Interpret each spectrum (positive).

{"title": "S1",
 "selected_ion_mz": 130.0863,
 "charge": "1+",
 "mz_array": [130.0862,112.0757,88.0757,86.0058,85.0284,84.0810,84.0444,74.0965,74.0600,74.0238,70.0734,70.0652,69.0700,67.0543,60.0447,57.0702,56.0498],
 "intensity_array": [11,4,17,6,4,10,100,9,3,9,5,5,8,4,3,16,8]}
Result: Composition C6H12NO2+; not identified further. Likely class: Carboxylic acids and derivatives. Confidence 1.00. Retention 0.2 min.
Assigned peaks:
m/z 130.0862 C6H12NO2+ precursor
m/z 88.0757 C4H10NO+ (C2H2O lost)
m/z 84.0810 C5H10N+ (CH2O2 lost)
m/z 84.0444 C4H6NO+ (C2H6O lost)
m/z 74.0965 C4H12N+ (C2O2 lost)
m/z 74.0238 C2H4NO2+ (C4H8 lost)
m/z 70.0652 C4H8N+ (C2H4O2 lost)
m/z 69.0700 C5H9+ (CH3NO2 lost)
m/z 57.0702 C4H9+ (C2H3NO2 lost)
m/z 56.0498 C3H6N+ (C3H6O2 lost)

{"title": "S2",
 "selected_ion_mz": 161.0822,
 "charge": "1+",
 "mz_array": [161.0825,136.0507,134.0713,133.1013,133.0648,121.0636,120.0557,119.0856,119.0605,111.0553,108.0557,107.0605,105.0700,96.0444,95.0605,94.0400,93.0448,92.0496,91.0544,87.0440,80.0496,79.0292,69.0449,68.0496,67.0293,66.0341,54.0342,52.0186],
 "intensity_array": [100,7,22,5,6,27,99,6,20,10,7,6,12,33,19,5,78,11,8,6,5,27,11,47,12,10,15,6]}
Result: Composition C8H9N4+; not identified further. Confidence 1.00. Retention 0.2 min.
Assigned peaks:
m/z 161.0825 C8H9N4+ precursor
m/z 134.0713 C7H8N3+ (HCN lost)
m/z 121.0636 C6H7N3+•
m/z 120.0557 C6H6N3+ (C2H3N lost)
m/z 119.0605 C7H7N2+ (CH2N2 lost)
m/z 108.0557 C5H6N3+ (C3H3N lost)
m/z 107.0605 C6H7N2+ (C2H2N2 lost)
m/z 95.0605 C5H7N2+ (C3H2N2 lost)
m/z 94.0400 C4H4N3+ (C4H5N lost)
m/z 93.0448 C5H5N2+ (C3H4N2 lost)
m/z 92.0496 C6H6N+ (C2H3N3 lost)
m/z 80.0496 C5H6N+ (C3H3N3 lost)
m/z 79.0292 C4H3N2+ (C4H6N2 lost)
m/z 69.0449 C3H5N2+ (C5H4N2 lost)
m/z 68.0496 C4H6N+ (C4H3N3 lost)
m/z 67.0293 C3H3N2+ (C5H6N2 lost)
m/z 66.0341 C4H4N+ (C4H5N3 lost)
m/z 54.0342 C3H4N+ (C5H5N3 lost)
m/z 52.0186 C3H2N+ (C5H7N3 lost)

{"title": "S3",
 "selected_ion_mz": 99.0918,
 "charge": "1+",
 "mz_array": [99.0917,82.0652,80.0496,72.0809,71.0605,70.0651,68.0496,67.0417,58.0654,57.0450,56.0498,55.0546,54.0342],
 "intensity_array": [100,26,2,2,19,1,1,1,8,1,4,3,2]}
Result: Composition C5H11N2+; not identified further. Confidence 1.00. Retention 0.3 min.
Assigned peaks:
m/z 99.0917 C5H11N2+ precursor
m/z 82.0652 C5H8N+ (NH3 lost)
m/z 72.0809 C4H10N+ (HCN lost)
m/z 71.0605 C3H7N2+ (C2H4 lost)
m/z 68.0496 C4H6N+ (CH5N lost)
m/z 58.0654 C3H8N+ (C2H3N lost)
m/z 57.0450 C2H5N2+ (C3H6 lost)
m/z 56.0498 C3H6N+ (C2H5N lost)
m/z 55.0546 C4H7+ (CH4N2 lost)
m/z 54.0342 C3H4N+ (C2H7N lost)

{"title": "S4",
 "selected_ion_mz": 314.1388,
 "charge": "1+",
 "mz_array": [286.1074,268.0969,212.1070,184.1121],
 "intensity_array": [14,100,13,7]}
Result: Coumarin 314, CCOC(=O)c1cc2cc3c4c(c2oc1=O)CCCN4CCC3; C18H19NO4, [M+H]+. No standard was run. Likely class: Coumarins and derivatives. Confidence 0.90. Retention 0.3 min.
Assigned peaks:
m/z 286.1074 C16H16NO4+ (C2H4 lost)
m/z 268.0969 C16H14NO3+ (C2H6O lost)
m/z 212.1070 C14H14NO+ (C4H6O3 lost)
m/z 184.1121 C13H14N+ (C5H6O4 lost)
Structure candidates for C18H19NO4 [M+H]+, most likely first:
Coumarin 314, CCOC(=O)c1cc2cc3c4c(c2oc1=O)CCCN4CCC3 (0.90)
none of these (0.10)

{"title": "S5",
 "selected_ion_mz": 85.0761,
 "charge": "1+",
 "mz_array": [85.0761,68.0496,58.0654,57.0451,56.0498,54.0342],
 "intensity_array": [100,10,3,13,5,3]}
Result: Composition C4H9N2+; not identified further. Confidence 1.00. Retention 0.3 min.
Assigned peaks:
m/z 85.0761 C4H9N2+ precursor
m/z 68.0496 C4H6N+ (NH3 lost)
m/z 58.0654 C3H8N+ (HCN lost)
m/z 57.0451 C2H5N2+ (C2H4 lost)
m/z 56.0498 C3H6N+ (CH3N lost)
m/z 54.0342 C3H4N+ (CH5N lost)

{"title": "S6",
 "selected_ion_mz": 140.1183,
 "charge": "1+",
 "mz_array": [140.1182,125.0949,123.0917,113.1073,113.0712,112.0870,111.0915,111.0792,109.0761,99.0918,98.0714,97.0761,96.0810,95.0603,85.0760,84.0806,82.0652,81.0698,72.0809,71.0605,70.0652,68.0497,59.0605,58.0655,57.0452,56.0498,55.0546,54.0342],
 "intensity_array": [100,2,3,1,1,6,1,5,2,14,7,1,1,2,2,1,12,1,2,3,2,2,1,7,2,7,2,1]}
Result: Composition C7H14N3+; not identified further. Confidence 1.00. Retention 0.3 min.
Assigned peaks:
m/z 140.1182 C7H14N3+ precursor
m/z 123.0917 C7H11N2+ (NH3 lost)
m/z 113.1073 C6H13N2+ (HCN lost)
m/z 112.0870 C5H10N3+ (C2H4 lost)
m/z 111.0915 C6H11N2+ (CH3N lost)
m/z 109.0761 C6H9N2+ (CH5N lost)
m/z 99.0918 C5H11N2+ (C2H3N lost)
m/z 98.0714 C4H8N3+ (C3H6 lost)
m/z 97.0761 C5H9N2+ (C2H5N lost)
m/z 96.0810 C6H10N+ (CH4N2 lost)
m/z 95.0603 C5H7N2+ (C2H7N lost)
m/z 85.0760 C4H9N2+ (C3H5N lost)
m/z 84.0806 C5H10N+ (C2H4N2 lost)
m/z 82.0652 C5H8N+ (C2H6N2 lost)
m/z 81.0698 C6H9+ (CH5N3 lost)
m/z 72.0809 C4H10N+ (C3H4N2 lost)
m/z 71.0605 C3H7N2+ (C4H7N lost)
m/z 70.0652 C4H8N+ (C3H6N2 lost)
m/z 68.0497 C4H6N+ (C3H8N2 lost)
m/z 59.0605 C2H7N2+ (C5H7N lost)
m/z 58.0655 C3H8N+ (C4H6N2 lost)
m/z 57.0452 C2H5N2+ (C5H9N lost)
m/z 56.0498 C3H6N+ (C4H8N2 lost)
m/z 55.0546 C4H7+ (C3H7N3 lost)
m/z 54.0342 C3H4N+ (C4H10N2 lost)

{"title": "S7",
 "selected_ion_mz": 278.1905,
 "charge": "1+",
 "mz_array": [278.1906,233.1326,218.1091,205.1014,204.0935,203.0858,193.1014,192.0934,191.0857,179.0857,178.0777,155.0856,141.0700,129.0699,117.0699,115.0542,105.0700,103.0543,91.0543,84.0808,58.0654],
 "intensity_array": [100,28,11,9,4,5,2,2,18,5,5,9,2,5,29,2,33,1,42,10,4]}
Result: Level 2: Amitriptyline | C20H23N | [M+H]+ | CN(C)CCC=C1c2ccccc2CCc2ccccc21. Belongs to Dibenzocycloheptenes. Retention 0.3 min.
Assigned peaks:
m/z 278.1906 C20H24N+ precursor
m/z 233.1326 C18H17+ (C2H7N lost)
m/z 218.1091 C17H14+•
m/z 205.1014 C16H13+ from *C=C1c2ccccc2CCc2ccccc21
m/z 204.0935 C16H12+•
m/z 193.1014 C15H13+ (C5H11N lost)
m/z 191.0857 C15H11+ (C5H13N lost)
m/z 179.0857 C14H11+ (C6H13N lost)
m/z 178.0777 C14H10+•
m/z 155.0856 C12H11+ (C8H13N lost)
m/z 141.0700 C11H9+ (C9H15N lost)
m/z 129.0699 C10H9+ (C10H15N lost)
m/z 117.0699 C9H9+ (C11H15N lost)
m/z 115.0542 C9H7+ (C11H17N lost)
m/z 105.0700 C8H9+ (C12H15N lost)
m/z 103.0543 C8H7+ (C12H17N lost)
m/z 91.0543 C7H7+ benzyl/tropylium
m/z 84.0808 C5H10N+ (C15H14 lost)
m/z 58.0654 C3H8N+ dimethyliminium

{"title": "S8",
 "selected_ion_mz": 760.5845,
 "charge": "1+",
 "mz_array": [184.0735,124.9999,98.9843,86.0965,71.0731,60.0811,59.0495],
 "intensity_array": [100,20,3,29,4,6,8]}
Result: Lipid: PC 34:1 (C42H82NO8P, [M+H]+). Retention 0.3 min.
Assigned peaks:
m/z 184.0735 C5H15NO4P+
m/z 124.9999 C2H6O4P+
m/z 86.0965 C5H12N+
m/z 60.0811 C3H10N+
m/z 59.0495 C3H7O+

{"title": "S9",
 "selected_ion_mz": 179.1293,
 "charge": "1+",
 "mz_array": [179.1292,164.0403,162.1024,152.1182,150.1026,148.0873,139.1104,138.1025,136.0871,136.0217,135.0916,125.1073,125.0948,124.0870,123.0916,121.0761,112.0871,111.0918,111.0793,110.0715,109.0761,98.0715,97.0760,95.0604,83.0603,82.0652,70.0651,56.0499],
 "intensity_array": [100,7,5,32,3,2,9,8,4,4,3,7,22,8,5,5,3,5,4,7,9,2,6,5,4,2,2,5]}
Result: Best ion formula, uncertain: C9H15N4+. Confidence 0.57. Retention 0.3 min.
Assigned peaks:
m/z 179.1292 C9H15N4+ precursor
m/z 162.1024 C9H12N3+ (NH3 lost)
m/z 152.1182 C8H14N3+ (HCN lost)
m/z 150.1026 C8H12N3+ (CH3N lost)
m/z 148.0873 C8H10N3+ (CH5N lost)
m/z 138.1025 C7H12N3+ (C2H3N lost)
m/z 136.0871 C7H10N3+ (C2H5N lost)
m/z 135.0916 C8H11N2+ (CH4N2 lost)
m/z 125.1073 C7H13N2+ (C2H2N2 lost)
m/z 124.0870 C6H10N3+ (C3H5N lost)
m/z 123.0916 C7H11N2+ (C2H4N2 lost)
m/z 121.0761 C7H9N2+ (C2H6N2 lost)
m/z 112.0871 C5H10N3+ (C4H5N lost)
m/z 111.0918 C6H11N2+ (C3H4N2 lost)
m/z 110.0715 C5H8N3+ (C4H7N lost)
m/z 109.0761 C6H9N2+ (C3H6N2 lost)
m/z 98.0715 C4H8N3+ (C5H7N lost)
m/z 97.0760 C5H9N2+ (C4H6N2 lost)
m/z 95.0604 C5H7N2+ (C4H8N2 lost)
m/z 83.0603 C4H7N2+ (C5H8N2 lost)
m/z 82.0652 C5H8N+ (C4H7N3 lost)
m/z 70.0651 C4H8N+ (C5H7N3 lost)
m/z 56.0499 C3H6N+ (C6H9N3 lost)

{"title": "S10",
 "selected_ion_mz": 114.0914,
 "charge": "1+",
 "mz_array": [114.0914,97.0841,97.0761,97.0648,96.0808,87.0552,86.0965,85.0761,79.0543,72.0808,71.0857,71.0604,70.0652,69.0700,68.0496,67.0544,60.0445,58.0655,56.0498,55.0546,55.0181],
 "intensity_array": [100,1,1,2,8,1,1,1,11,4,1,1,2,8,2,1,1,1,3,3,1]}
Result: Composition C6H12NO+; not identified further. Confidence 1.00. Retention 0.3 min.
Assigned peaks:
m/z 114.0914 C6H12NO+ precursor
m/z 97.0648 C6H9O+ (NH3 lost)
m/z 96.0808 C6H10N+ (H2O lost)
m/z 86.0965 C5H12N+ (CO lost)
m/z 79.0543 C6H7+ (H2O + NH3 lost)
m/z 72.0808 C4H10N+ (C2H2O lost)
m/z 71.0857 C5H11+ (HNCO lost)
m/z 70.0652 C4H8N+ (C2H4O lost)
m/z 69.0700 C5H9+ (CH3NO lost)
m/z 68.0496 C4H6N+ (C2H6O lost)
m/z 67.0544 C5H7+ (CH5NO lost)
m/z 60.0445 C2H6NO+ (C4H6 lost)
m/z 58.0655 C3H8N+ (C3H4O lost)
m/z 56.0498 C3H6N+ (C3H6O lost)
m/z 55.0546 C4H7+ (C2H5NO lost)
m/z 55.0181 C3H3O+ (C3H9N lost)

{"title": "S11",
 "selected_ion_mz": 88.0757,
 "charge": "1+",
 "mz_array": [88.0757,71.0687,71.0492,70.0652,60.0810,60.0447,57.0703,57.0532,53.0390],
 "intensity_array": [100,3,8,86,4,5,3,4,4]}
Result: Likely formula C4H9NO ([M+H]+, ion C4H10NO+). Confidence 0.96. Retention 0.3 min.
Assigned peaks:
m/z 88.0757 C4H10NO+ precursor
m/z 71.0492 C4H7O+ (NH3 lost)
m/z 70.0652 C4H8N+ (H2O lost)
m/z 60.0810 C3H10N+ (CO lost)
m/z 60.0447 C2H6NO+ (C2H4 lost)
m/z 53.0390 C4H5+ (H2O + NH3 lost)
Structure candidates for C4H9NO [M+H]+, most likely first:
2-(1-Aziridinyl)ethanol, OCCN1CC1 (0.09)
pyrrolidin-3-ol, OC1CCNC1 (0.04)
none of these (0.87)

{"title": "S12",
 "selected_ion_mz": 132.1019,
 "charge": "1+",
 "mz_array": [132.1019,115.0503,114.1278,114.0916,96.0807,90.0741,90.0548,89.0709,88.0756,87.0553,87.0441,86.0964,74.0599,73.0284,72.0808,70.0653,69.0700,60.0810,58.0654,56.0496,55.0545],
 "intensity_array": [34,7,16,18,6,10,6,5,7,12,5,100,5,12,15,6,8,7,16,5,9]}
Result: Likely formula C6H13NO2 ([M+H]+, ion C6H14NO2+). Confidence 1.00. Retention 0.4 min.
Assigned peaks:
m/z 132.1019 C6H14NO2+ precursor
m/z 114.0916 C6H12NO+ (H2O lost)
m/z 96.0807 C6H10N+ (2 H2O lost)
m/z 90.0548 C3H8NO2+ (C3H6 lost)
m/z 88.0756 C4H10NO+ (C2H4O lost)
m/z 87.0441 C4H7O2+ (C2H7N lost)
m/z 86.0964 C5H12N+ (CH2O2 lost)
m/z 74.0599 C3H8NO+ (C3H6O lost)
m/z 73.0284 C3H5O2+ (C3H9N lost)
m/z 72.0808 C4H10N+ (C2H4O2 lost)
m/z 70.0653 C4H8N+ (C2H6O2 lost)
m/z 69.0700 C5H9+ (CH5NO2 lost)
m/z 60.0810 C3H10N+ (C3H4O2 lost)
m/z 58.0654 C3H8N+ (C3H6O2 lost)
m/z 56.0496 C3H6N+ (C3H8O2 lost)
m/z 55.0545 C4H7+ (C2H7NO2 lost)
Structure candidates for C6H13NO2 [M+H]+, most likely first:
Leucine, CC(C)CC(N)C(=O)O (0.20)
none of these (0.80)

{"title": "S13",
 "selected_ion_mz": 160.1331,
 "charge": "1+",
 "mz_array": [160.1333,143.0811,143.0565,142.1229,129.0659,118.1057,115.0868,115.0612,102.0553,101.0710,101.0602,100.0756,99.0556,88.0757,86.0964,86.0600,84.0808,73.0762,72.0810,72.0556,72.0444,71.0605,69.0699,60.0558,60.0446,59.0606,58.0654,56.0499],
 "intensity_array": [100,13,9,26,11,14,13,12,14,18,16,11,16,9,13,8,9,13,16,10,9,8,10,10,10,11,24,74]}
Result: Composition C8H18NO2+; not identified further. Confidence 1.00. Retention 0.4 min.
Assigned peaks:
m/z 160.1333 C8H18NO2+ precursor
m/z 142.1229 C8H16NO+ (H2O lost)
m/z 102.0553 C4H8NO2+ (C4H10 lost)
m/z 101.0602 C5H9O2+ (C3H9N lost)
m/z 100.0756 C5H10NO+ (C3H8O lost)
m/z 88.0757 C4H10NO+ (C4H8O lost)
m/z 86.0964 C5H12N+ (C3H6O2 lost)
m/z 86.0600 C4H8NO+ (C4H10O lost)
m/z 84.0808 C5H10N+ (C3H8O2 lost)
m/z 72.0810 C4H10N+ (C4H8O2 lost)
m/z 72.0444 C3H6NO+ (C5H12O lost)
m/z 69.0699 C5H9+ (C3H9NO2 lost)
m/z 60.0446 C2H6NO+ (C6H12O lost)
m/z 58.0654 C3H8N+ (C5H10O2 lost)
m/z 56.0499 C3H6N+ (C5H12O2 lost)

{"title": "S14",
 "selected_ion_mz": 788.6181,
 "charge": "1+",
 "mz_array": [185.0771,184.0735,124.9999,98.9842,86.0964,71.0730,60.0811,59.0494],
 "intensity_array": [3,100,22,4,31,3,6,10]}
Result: Lipid: PC 36:1 (C44H86NO8P, [M+H]+). Retention 0.4 min.
Assigned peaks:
m/z 184.0735 C5H15NO4P+
m/z 124.9999 C2H6O4P+
m/z 86.0964 C5H12N+
m/z 60.0811 C3H10N+
m/z 59.0494 C3H7O+

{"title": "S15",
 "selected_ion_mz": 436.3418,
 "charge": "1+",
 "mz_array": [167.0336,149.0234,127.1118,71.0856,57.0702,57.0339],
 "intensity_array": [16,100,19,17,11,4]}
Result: Likely formula C26H42O4 ([M+NH4]+, ion C26H46NO4+). Likely class: Benzene and substituted derivatives. Confidence 0.90. Retention 0.4 min.
Assigned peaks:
m/z 167.0336 C8H7O4+
m/z 149.0234 C8H5O3+
m/z 127.1118 C8H15O+
m/z 71.0856 C5H11+
m/z 57.0702 C4H9+
Structure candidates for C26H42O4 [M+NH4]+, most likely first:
Dinonyl phthalate, CCCCCCCCCOC(=O)c1ccccc1C(=O)OCCCCCCCCC (0.11)
Octyl decyl phthalate, CCCCCCCCCCOC(=O)c1ccccc1C(=O)OCCCCCCCC (0.05)
1-O-heptyl 2-O-undecyl benzene-1,2-dicarboxylate, CCCCCCCCCCCOC(=O)c1ccccc1C(=O)OCCCCCCC (0.04)
bis(2-ethylheptyl) benzene-1,2-dicarboxylate, CCCCCC(CC)COC(=O)c1ccccc1C(=O)OCC(CC)CCCCC (0.03)
none of these (0.77)

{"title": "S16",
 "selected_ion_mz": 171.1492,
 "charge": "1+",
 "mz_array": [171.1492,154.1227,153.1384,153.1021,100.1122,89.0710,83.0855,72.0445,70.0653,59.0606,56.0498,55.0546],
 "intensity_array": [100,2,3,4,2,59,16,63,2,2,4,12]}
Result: Likely formula C9H18N2O ([M+H]+, ion C9H19N2O+). Confidence 0.89. Retention 0.5 min.
Assigned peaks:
m/z 171.1492 C9H19N2O+ precursor
m/z 153.1384 C9H17N2+ (H2O lost)
m/z 89.0710 C3H9N2O+ (C6H10 lost)
m/z 83.0855 C6H11+ (C3H8N2O lost)
m/z 72.0445 C3H6NO+ (C6H13N lost)
m/z 56.0498 C3H6N+ (C6H13NO lost)
m/z 55.0546 C4H7+ (C5H12N2O lost)
Structure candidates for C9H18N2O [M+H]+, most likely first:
3-Cyclohexyl-1,1-dimethylurea, CN(C)C(=O)NC1CCCCC1 (0.28)
none of these (0.72)

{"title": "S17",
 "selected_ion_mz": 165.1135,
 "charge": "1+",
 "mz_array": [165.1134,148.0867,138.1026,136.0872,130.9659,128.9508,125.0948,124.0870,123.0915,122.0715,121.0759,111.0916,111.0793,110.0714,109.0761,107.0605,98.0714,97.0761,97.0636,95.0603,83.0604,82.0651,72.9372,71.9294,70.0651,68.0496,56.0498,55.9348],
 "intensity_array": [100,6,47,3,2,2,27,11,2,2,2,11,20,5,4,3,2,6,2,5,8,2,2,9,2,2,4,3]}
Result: Composition C8H13N4+; not identified further. Confidence 1.00. Retention 0.6 min.
Assigned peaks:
m/z 165.1134 C8H13N4+ precursor
m/z 148.0867 C8H10N3+ (NH3 lost)
m/z 138.1026 C7H12N3+ (HCN lost)
m/z 136.0872 C7H10N3+ (CH3N lost)
m/z 124.0870 C6H10N3+ (C2H3N lost)
m/z 123.0915 C7H11N2+ (CH2N2 lost)
m/z 122.0715 C6H8N3+ (C2H5N lost)
m/z 111.0916 C6H11N2+ (C2H2N2 lost)
m/z 110.0714 C5H8N3+ (C3H5N lost)
m/z 109.0761 C6H9N2+ (C2H4N2 lost)
m/z 107.0605 C6H7N2+ (C2H6N2 lost)
m/z 97.0761 C5H9N2+ (C3H4N2 lost)
m/z 95.0603 C5H7N2+ (C3H6N2 lost)
m/z 83.0604 C4H7N2+ (C4H6N2 lost)
m/z 82.0651 C5H8N+ (C3H5N3 lost)
m/z 56.0498 C3H6N+ (C5H7N3 lost)

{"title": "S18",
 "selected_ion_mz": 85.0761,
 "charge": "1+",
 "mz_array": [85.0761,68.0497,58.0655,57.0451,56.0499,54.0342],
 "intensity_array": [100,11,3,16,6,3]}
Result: Composition C4H9N2+; not identified further. Confidence 1.00. Retention 0.6 min.
Assigned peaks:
m/z 85.0761 C4H9N2+ precursor
m/z 68.0497 C4H6N+ (NH3 lost)
m/z 58.0655 C3H8N+ (HCN lost)
m/z 57.0451 C2H5N2+ (C2H4 lost)
m/z 56.0499 C3H6N+ (CH3N lost)
m/z 54.0342 C3H4N+ (CH5N lost)

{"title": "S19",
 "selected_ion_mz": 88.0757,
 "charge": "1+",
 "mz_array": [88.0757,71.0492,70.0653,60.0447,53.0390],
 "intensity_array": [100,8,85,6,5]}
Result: Composition C4H10NO+; not identified further. Confidence 1.00. Retention 0.7 min.
Assigned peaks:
m/z 88.0757 C4H10NO+ precursor
m/z 71.0492 C4H7O+ (NH3 lost)
m/z 70.0653 C4H8N+ (H2O lost)
m/z 60.0447 C2H6NO+ (C2H4 lost)
m/z 53.0390 C4H5+ (H2O + NH3 lost)

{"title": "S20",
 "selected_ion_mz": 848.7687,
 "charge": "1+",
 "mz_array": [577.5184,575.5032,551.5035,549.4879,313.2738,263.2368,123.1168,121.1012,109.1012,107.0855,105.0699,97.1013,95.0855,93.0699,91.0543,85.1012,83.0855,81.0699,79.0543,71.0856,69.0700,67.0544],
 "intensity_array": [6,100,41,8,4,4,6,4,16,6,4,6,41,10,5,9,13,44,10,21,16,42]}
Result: Level 3: TG 50:2 | C53H98O6 | [M+NH4]+. Sum composition; the individual chains are not resolved. Retention 0.7 min.
Assigned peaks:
m/z 577.5184 C37H69O4+
m/z 575.5032 C37H67O4+
m/z 551.5035 C35H67O4+
m/z 549.4879 C35H65O4+
m/z 263.2368 C18H31O+
m/z 123.1168 C9H15+
m/z 121.1012 C9H13+
m/z 109.1012 C8H13+
m/z 107.0855 C8H11+
m/z 97.1013 C7H13+
m/z 95.0855 C7H11+
m/z 93.0699 C7H9+
m/z 91.0543 C7H7+
m/z 85.1012 C6H13+
m/z 83.0855 C6H11+
m/z 81.0699 C6H9+
m/z 79.0543 C6H7+
m/z 71.0856 C5H11+
m/z 69.0700 C5H9+
m/z 67.0544 C5H7+

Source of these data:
Instrument: Q Exactive
Method: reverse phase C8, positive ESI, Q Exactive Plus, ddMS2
Run type: blank
Data set: Mice GIMap Large-Intestine Positive
